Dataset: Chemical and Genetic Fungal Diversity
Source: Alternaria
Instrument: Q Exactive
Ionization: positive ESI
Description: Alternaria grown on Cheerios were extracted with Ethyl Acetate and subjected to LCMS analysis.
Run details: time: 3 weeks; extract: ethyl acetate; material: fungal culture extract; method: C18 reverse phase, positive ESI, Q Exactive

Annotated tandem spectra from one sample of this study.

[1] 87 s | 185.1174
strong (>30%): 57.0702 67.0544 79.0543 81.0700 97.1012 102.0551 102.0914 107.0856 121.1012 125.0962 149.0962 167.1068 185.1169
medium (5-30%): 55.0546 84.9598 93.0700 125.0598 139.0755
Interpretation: Ion formula C10H17O3+; adduct and structure open. Confidence 0.99.
Fragment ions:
- 55.0546 C4H7+ (C6H10O3 lost)
- 57.0702 C4H9+ (C6H8O3 lost)
- 67.0544 C5H7+ (C5H10O3 lost)
- 79.0543 C6H7+ (C4H10O3 lost)
- 81.0700 C6H9+ (C4H8O3 lost)
- 93.0700 C7H9+ (C3H8O3 lost)
- 97.1012 C7H13+ (C3H4O3 lost)
- 107.0856 C8H11+ (C2H6O3 lost)
- 121.1012 C9H13+ (CH2O2 + H2O lost)
- 125.0598 C7H9O2+ (C3H8O lost)
- 125.0962 C8H13O+ (C2H4O2 lost)
- 139.0755 C8H11O2+ (C2H6O lost)
- 149.0962 C10H13O+ (2 H2O lost)
- 167.1068 C10H15O2+ (H2O lost)
- 185.1169 precursor

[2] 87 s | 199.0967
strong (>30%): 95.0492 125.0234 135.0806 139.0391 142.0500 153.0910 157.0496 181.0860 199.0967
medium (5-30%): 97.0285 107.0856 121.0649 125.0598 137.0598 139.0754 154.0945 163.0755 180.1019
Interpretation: Likely formula C10H14O4 ([M+H]+, ion C10H15O4+). Confidence 0.95.
Fragment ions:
- 95.0492 C6H7O+ (C4H8O3 lost)
- 97.0285 C5H5O2+ (C5H10O2 lost)
- 107.0856 C8H11+ (C2H4O4 lost)
- 121.0649 C8H9O+ (C2H6O3 lost)
- 125.0234 C6H5O3+ (C4H10O lost)
- 125.0598 C7H9O2+ (C3H6O2 lost)
- 135.0806 C9H11O+ (CH2O2 + H2O lost)
- 137.0598 C8H9O2+ (C2H6O2 lost)
- 139.0391 C7H7O3+ (C3H8O lost)
- 139.0754 C8H11O2+ (C2H4O2 lost)
- 153.0910 C9H13O2+ (CH2O2 lost)
- 157.0496 C7H9O4+ (C3H6 lost)
- 163.0755 C10H11O2+ (2 H2O lost)
- 181.0860 C10H13O3+ (H2O lost)
- 199.0967 precursor

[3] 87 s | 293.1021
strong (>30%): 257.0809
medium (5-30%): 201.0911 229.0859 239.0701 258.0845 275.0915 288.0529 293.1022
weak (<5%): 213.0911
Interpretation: Formula C15H16O6, ion [M+H]+. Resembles Altenuene (COc1cc(O)c2c(c1)C1=CC(O)C(O)CC1(C)OC2=O) but not peak for peak; possibly an isomer. Compound class: Organoheterocyclic compounds > Benzopyrans.
Fragment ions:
- 201.0911 C13H13O2+ (C2H4O4 lost)
- 213.0911 C14H13O2+ (CH4O4 lost)
- 229.0859 C14H13O3+ (CH2O2 + H2O lost)
- 239.0701 C15H11O3+ (3 H2O lost)
- 257.0809 C15H13O4+ (2 H2O lost)
- 275.0915 C15H15O5+ (H2O lost)
- 293.1022 precursor

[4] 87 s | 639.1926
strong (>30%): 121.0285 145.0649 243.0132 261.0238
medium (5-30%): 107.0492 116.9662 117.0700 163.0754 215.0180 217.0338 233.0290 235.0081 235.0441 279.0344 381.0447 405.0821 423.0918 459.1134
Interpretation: Ion C29H35O16+; neutral C29H34O16, RDBE 13; structure open.
Fragment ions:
- 107.0492 C7H7O+
- 117.0700 C9H9+
- 121.0285 C7H5O2+
- 145.0649 C10H9O+
- 163.0754 C10H11O2+
- 215.0180 C8H7O7+
- 217.0338 C8H9O7+
- 233.0290 C8H9O8+
- 235.0081 C7H7O9+
- 235.0441 C8H11O8+
- 243.0132 C9H7O8+
- 261.0238 C9H9O9+
- 279.0344 C9H11O10+
- 381.0447 C16H13O11+
- 405.0821 C19H17O10+
- 423.0918 C19H19O11+
- 459.1134 C19H23O13+ (C10H12O3 lost)

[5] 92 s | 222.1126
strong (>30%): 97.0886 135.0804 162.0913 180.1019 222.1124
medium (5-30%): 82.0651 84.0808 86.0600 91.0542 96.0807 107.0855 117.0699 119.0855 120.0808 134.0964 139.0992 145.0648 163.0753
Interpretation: Ion formula C12H16NO3+; adduct and structure open. Confidence 1.00.
Fragment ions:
- 82.0651 C5H8N+ (C7H8O3 lost)
- 84.0808 C5H10N+ (C7H6O3 lost)
- 86.0600 C4H8NO+ (C8H8O2 lost)
- 91.0542 C7H7+ (C5H9NO3 lost)
- 96.0807 C6H10N+ (C6H6O3 lost)
- 107.0855 C8H11+ (C4H5NO3 lost)
- 117.0699 C9H9+ (C3H7NO3 lost)
- 119.0855 C9H11+ (C3H5NO3 lost)
- 120.0808 C8H10N+ (C4H6O3 lost)
- 134.0964 C9H12N+ (C3H4O3 lost)
- 135.0804 C9H11O+ (C3H5NO2 lost)
- 145.0648 C10H9O+ (C2H7NO2 lost)
- 162.0913 C10H12NO+ (C2H4O2 lost)
- 163.0753 C10H11O2+ (C2H5NO lost)
- 180.1019 C10H14NO2+ (C2H2O lost)
- 222.1124 precursor

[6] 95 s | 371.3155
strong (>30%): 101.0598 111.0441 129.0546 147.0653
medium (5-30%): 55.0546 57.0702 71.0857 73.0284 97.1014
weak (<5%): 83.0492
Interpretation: Level 3: C22H42O4 | [M+H]+ | Di(2-ethylhexyl) adipate or isomer | C(C)CCC(CC)COC(=O)CCCCC(=O)OCC(CC)CCCC. (Fatty Acyls).
Fragment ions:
- 55.0546 C4H7+
- 57.0702 C4H9+
- 71.0857 C5H11+
- 101.0598 C5H9O2+
- 111.0441 C6H7O2+
- 129.0546 C6H9O3+
- 147.0653 C6H11O4+

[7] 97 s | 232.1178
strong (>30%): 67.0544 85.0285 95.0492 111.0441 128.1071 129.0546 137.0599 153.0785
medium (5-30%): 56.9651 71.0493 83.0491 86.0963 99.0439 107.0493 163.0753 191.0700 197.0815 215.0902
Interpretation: Ion formula probably C10H18NO5+. Confidence 0.83.
Fragment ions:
- 67.0544 C5H7+ (C5H11NO5 lost)
- 71.0493 C4H7O+ (C6H11NO4 lost)
- 83.0491 C5H7O+ (C5H11NO4 lost)
- 85.0285 C4H5O2+ (C6H13NO3 lost)
- 86.0963 C5H12N+ (C5H6O5 lost)
- 95.0492 C6H7O+ (C4H11NO4 lost)
- 99.0439 C5H7O2+ (C5H11NO3 lost)
- 107.0493 C7H7O+ (C3H11NO4 lost)
- 111.0441 C6H7O2+ (C4H11NO3 lost)
- 128.1071 C7H14NO+ (C3H4O4 lost)
- 129.0546 C6H9O3+ (C4H9NO2 lost)
- 137.0599 C8H9O2+ (C2H9NO3 lost)
- 153.0785 C8H11NO2+•
- 197.0815 C10H13O4+ (H2O + NH3 lost)

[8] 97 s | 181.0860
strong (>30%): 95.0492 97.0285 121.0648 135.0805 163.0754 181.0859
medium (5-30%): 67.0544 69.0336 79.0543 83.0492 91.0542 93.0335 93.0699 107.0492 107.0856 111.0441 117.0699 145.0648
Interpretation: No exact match. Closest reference: 6-Pentyl-2H-pyran-2-one, CCCCCc1cccc(=O)o1 ([M+H]+ 167.1067), shifted by +13.9793 (+O -H2). So [M+H]+ of C10H12O3. The scaffold is a hypothesis.
Fragment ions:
- 67.0544 C5H7+ (C5H6O3 lost)
- 69.0336 C4H5O+ (C6H8O2 lost)
- 79.0543 C6H7+ (C4H6O3 lost)
- 83.0492 C5H7O+ (C5H6O2 lost)
- 91.0542 C7H7+ (C3H6O3 lost)
- 93.0335 C6H5O+ (C4H8O2 lost)
- 93.0699 C7H9+ (C3H4O3 lost)
- 95.0492 C6H7O+ (C4H6O2 lost)
- 97.0285 C5H5O2+ (C5H8O lost)
- 107.0492 C7H7O+ (C3H6O2 lost)
- 107.0856 C8H11+ (C2H2O3 lost)
- 111.0441 C6H7O2+ (C4H6O lost)
- 121.0648 C8H9O+ (C2H4O2 lost)
- 135.0805 C9H11O+ (CH2O2 lost)
- 145.0648 C10H9O+ (2 H2O lost)
- 163.0754 C10H11O2+ (H2O lost)
- 181.0859 precursor

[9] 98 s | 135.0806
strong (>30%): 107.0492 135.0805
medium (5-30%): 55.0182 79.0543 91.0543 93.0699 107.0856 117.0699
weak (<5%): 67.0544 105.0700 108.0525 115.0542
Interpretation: Ion formula C9H11O+; adduct and structure open. Confidence 1.00.
Fragment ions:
- 55.0182 C3H3O+ (C6H8 lost)
- 67.0544 C5H7+ (C4H4O lost)
- 79.0543 C6H7+ (C3H4O lost)
- 91.0543 C7H7+ (C2H4O lost)
- 93.0699 C7H9+ (C2H2O lost)
- 105.0700 C8H9+ (CH2O lost)
- 107.0492 C7H7O+ (C2H4 lost)
- 107.0856 C8H11+ (CO lost)
- 117.0699 C9H9+ (H2O lost)
- 135.0805 precursor

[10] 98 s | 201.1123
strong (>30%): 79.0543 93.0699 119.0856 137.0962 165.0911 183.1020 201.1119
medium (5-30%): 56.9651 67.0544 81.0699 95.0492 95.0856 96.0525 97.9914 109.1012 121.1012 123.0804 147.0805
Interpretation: Ion formula C10H17O4+; adduct and structure open. Confidence 1.00.
Fragment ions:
- 67.0544 C5H7+ (C5H10O4 lost)
- 79.0543 C6H7+ (C4H10O4 lost)
- 81.0699 C6H9+ (C4H8O4 lost)
- 93.0699 C7H9+ (C3H8O4 lost)
- 95.0492 C6H7O+ (C4H10O3 lost)
- 95.0856 C7H11+ (C3H6O4 lost)
- 109.1012 C8H13+ (C2H4O4 lost)
- 119.0856 C9H11+ (CH6O4 lost)
- 121.1012 C9H13+ (CH4O4 lost)
- 123.0804 C8H11O+ (C2H6O3 lost)
- 137.0962 C9H13O+ (CH2O2 + H2O lost)
- 147.0805 C10H11O+ (3 H2O lost)
- 165.0911 C10H13O2+ (2 H2O lost)
- 183.1020 C10H15O3+ (H2O lost)
- 201.1119 precursor

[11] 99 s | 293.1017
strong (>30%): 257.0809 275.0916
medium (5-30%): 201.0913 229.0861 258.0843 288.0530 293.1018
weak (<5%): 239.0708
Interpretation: C15H16O6, [M+H]+: Altenuene or an isomer (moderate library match). CC12CC(O)C(O)C=C1c1cc(OC)cc(O)c1C(=O)O2. Belongs to Benzopyrans.
Fragment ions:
- 229.0861 C14H13O3+ (CH2O2 + H2O lost)
- 239.0708 C15H11O3+ (3 H2O lost)
- 257.0809 C15H13O4+ (2 H2O lost)
- 275.0916 C15H15O5+ (H2O lost)
- 293.1018 precursor

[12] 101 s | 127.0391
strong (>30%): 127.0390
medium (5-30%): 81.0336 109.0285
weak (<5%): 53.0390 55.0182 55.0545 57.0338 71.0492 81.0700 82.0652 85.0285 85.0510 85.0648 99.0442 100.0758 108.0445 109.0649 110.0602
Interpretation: Ion formula C6H7O3+; adduct and structure open. Confidence 1.00.
Fragment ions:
- 53.0390 C4H5+ (C2H2O3 lost)
- 55.0182 C3H3O+ (C3H4O2 lost)
- 55.0545 C4H7+ (C2O3 lost)
- 57.0338 C3H5O+ (C3H2O2 lost)
- 71.0492 C4H7O+ (C2O2 lost)
- 81.0336 C5H5O+ (CH2O2 lost)
- 85.0285 C4H5O2+ (C2H2O lost)
- 99.0442 C5H7O2+ (CO lost)
- 109.0285 C6H5O2+ (H2O lost)
- 127.0390 precursor

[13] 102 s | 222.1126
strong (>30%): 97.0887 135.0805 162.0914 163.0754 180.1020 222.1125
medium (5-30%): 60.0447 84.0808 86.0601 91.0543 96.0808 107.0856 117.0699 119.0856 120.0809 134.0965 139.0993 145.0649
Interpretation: Ion formula C12H16NO3+; adduct and structure open. Confidence 1.00.
Fragment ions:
- 60.0447 C2H6NO+ (C10H10O2 lost)
- 84.0808 C5H10N+ (C7H6O3 lost)
- 86.0601 C4H8NO+ (C8H8O2 lost)
- 91.0543 C7H7+ (C5H9NO3 lost)
- 96.0808 C6H10N+ (C6H6O3 lost)
- 107.0856 C8H11+ (C4H5NO3 lost)
- 117.0699 C9H9+ (C3H7NO3 lost)
- 119.0856 C9H11+ (C3H5NO3 lost)
- 120.0809 C8H10N+ (C4H6O3 lost)
- 134.0965 C9H12N+ (C3H4O3 lost)
- 135.0805 C9H11O+ (C3H5NO2 lost)
- 145.0649 C10H9O+ (C2H7NO2 lost)
- 162.0914 C10H12NO+ (C2H4O2 lost)
- 163.0754 C10H11O2+ (C2H5NO lost)
- 180.1020 C10H14NO2+ (C2H2O lost)
- 222.1125 precursor

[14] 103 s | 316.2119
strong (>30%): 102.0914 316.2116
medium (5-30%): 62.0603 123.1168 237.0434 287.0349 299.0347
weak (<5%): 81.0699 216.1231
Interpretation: Likely formula C16H29NO5 ([M+H]+, ion C16H30NO5+). Confidence 0.91.
Fragment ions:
- 62.0603 C2H8NO+
- 81.0699 C6H9+
- 102.0914 C5H12NO+
- 123.1168 C9H15+ (C7H15NO5 lost)
- 216.1231 C10H18NO4+ (C6H12O lost)
- 316.2116 precursor
Possible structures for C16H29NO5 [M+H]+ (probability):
- 12% COC(=O)CCC(=O)OCCN1C(C)(C)CC(O)CC1(C)C
- 3% C=C(CC(=O)OC)OOCCN1C(C)(C)CC(O)CC1(C)C
- 85% something else

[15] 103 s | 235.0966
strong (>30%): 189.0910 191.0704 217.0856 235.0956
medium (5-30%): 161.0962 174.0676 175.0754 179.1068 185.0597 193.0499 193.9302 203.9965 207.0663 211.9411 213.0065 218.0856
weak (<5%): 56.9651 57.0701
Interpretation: Likely formula C13H14O4 ([M+H]+, ion C13H15O4+). Confidence 0.82.
Fragment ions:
- 57.0701 C4H9+ (C9H6O4 lost)
- 161.0962 C11H13O+ (C2H2O3 lost)
- 174.0676 C11H10O2+•
- 175.0754 C11H11O2+ (C2H4O2 lost)
- 179.1068 C11H15O2+ (C2O2 lost)
- 185.0597 C12H9O2+ (CH6O2 lost)
- 189.0910 C12H13O2+ (CH2O2 lost)
- 191.0704 C11H11O3+ (C2H4O lost)
- 193.0499 C10H9O4+ (C3H6 lost)
- 207.0663 C11H11O4+ (C2H4 lost)
- 217.0856 C13H13O3+ (H2O lost)
- 235.0956 precursor

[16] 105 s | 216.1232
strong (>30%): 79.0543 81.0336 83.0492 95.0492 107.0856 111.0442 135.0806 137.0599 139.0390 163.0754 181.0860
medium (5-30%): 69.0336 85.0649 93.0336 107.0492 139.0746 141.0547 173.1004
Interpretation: Likely formula C10H14O4 ([M+NH4]+, ion C10H18NO4+). Confidence 0.98.
Fragment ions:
- 69.0336 C4H5O+ (C6H13NO3 lost)
- 79.0543 C6H7+ (C4H11NO4 lost)
- 81.0336 C5H5O+ (C5H13NO3 lost)
- 83.0492 C5H7O+ (C5H11NO3 lost)
- 85.0649 C5H9O+ (C5H9NO3 lost)
- 93.0336 C6H5O+ (C4H13NO3 lost)
- 95.0492 C6H7O+ (C4H11NO3 lost)
- 107.0492 C7H7O+ (C3H11NO3 lost)
- 107.0856 C8H11+ (C2H7NO4 lost)
- 111.0442 C6H7O2+ (C4H11NO2 lost)
- 135.0806 C9H11O+ (CH7NO3 lost)
- 137.0599 C8H9O2+ (C2H9NO2 lost)
- 139.0390 C7H7O3+ (C3H11NO lost)
- 139.0746 C8H11O2+ (C2H7NO2 lost)
- 141.0547 C7H9O3+ (C3H9NO lost)
- 163.0754 C10H11O2+ (2 H2O + NH3 lost)
- 181.0860 C10H13O3+ (H2O + NH3 lost)

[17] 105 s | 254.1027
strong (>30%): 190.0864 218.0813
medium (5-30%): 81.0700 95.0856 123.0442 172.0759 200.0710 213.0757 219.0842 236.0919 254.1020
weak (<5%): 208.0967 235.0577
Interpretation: Ion formula C12H16NO5+; adduct and structure open. Confidence 1.00.
Fragment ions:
- 81.0700 C6H9+ (C6H7NO5 lost)
- 95.0856 C7H11+ (C5H5NO5 lost)
- 123.0442 C7H7O2+ (C5H9NO3 lost)
- 172.0759 C11H10NO+ (CH6O4 lost)
- 190.0864 C11H12NO2+ (CH2O2 + H2O lost)
- 200.0710 C12H10NO2+ (3 H2O lost)
- 208.0967 C11H14NO3+ (CH2O2 lost)
- 213.0757 C10H13O5+ (C2H3N lost)
- 218.0813 C12H12NO3+ (2 H2O lost)
- 236.0919 C12H14NO4+ (H2O lost)
- 254.1020 precursor

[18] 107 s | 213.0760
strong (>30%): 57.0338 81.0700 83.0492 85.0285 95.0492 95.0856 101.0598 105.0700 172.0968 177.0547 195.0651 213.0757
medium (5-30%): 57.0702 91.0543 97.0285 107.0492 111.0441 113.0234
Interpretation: Ion formula C10H13O5+; adduct and structure open. Confidence 0.93.
Fragment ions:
- 57.0338 C3H5O+ (C7H8O4 lost)
- 57.0702 C4H9+ (C6H4O5 lost)
- 81.0700 C6H9+ (C4H4O5 lost)
- 83.0492 C5H7O+ (C5H6O4 lost)
- 85.0285 C4H5O2+ (C6H8O3 lost)
- 91.0543 C7H7+ (C3H6O5 lost)
- 95.0492 C6H7O+ (C4H6O4 lost)
- 95.0856 C7H11+ (C3H2O5 lost)
- 97.0285 C5H5O2+ (C5H8O3 lost)
- 101.0598 C5H9O2+ (C5H4O3 lost)
- 105.0700 C8H9+ (C2H4O5 lost)
- 107.0492 C7H7O+ (C3H6O4 lost)
- 111.0441 C6H7O2+ (C4H6O3 lost)
- 113.0234 C5H5O3+ (C5H8O2 lost)
- 177.0547 C10H9O3+ (2 H2O lost)
- 195.0651 C10H11O4+ (H2O lost)
- 213.0757 precursor

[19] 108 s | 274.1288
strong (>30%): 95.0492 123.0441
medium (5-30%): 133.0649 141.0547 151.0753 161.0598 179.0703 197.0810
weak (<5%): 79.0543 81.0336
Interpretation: Likely formula C12H16O6 ([M+NH4]+, ion C12H20NO6+). Confidence 0.97.
Fragment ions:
- 79.0543 C6H7+ (C6H13NO6 lost)
- 81.0336 C5H5O+ (C7H15NO5 lost)
- 95.0492 C6H7O+ (C6H13NO5 lost)
- 123.0441 C7H7O2+ (C5H13NO4 lost)
- 133.0649 C9H9O+ (C3H11NO5 lost)
- 141.0547 C7H9O3+ (C5H11NO3 lost)
- 151.0753 C9H11O2+ (C3H9NO4 lost)
- 161.0598 C10H9O2+ (C2H11NO4 lost)
- 179.0703 C10H11O3+ (C2H9NO3 lost)
- 197.0810 C10H13O4+ (C2H7NO2 lost)

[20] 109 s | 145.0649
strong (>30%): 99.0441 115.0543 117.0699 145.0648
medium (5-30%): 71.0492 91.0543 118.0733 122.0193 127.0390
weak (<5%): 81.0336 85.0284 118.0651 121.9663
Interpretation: Ion formula C10H9O+; adduct and structure open. Confidence 1.00.
Fragment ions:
- 81.0336 C5H5O+ (C5H4 lost)
- 91.0543 C7H7+ (C3H2O lost)
- 115.0543 C9H7+ (CH2O lost)
- 117.0699 C9H9+ (CO lost)
- 145.0648 precursor
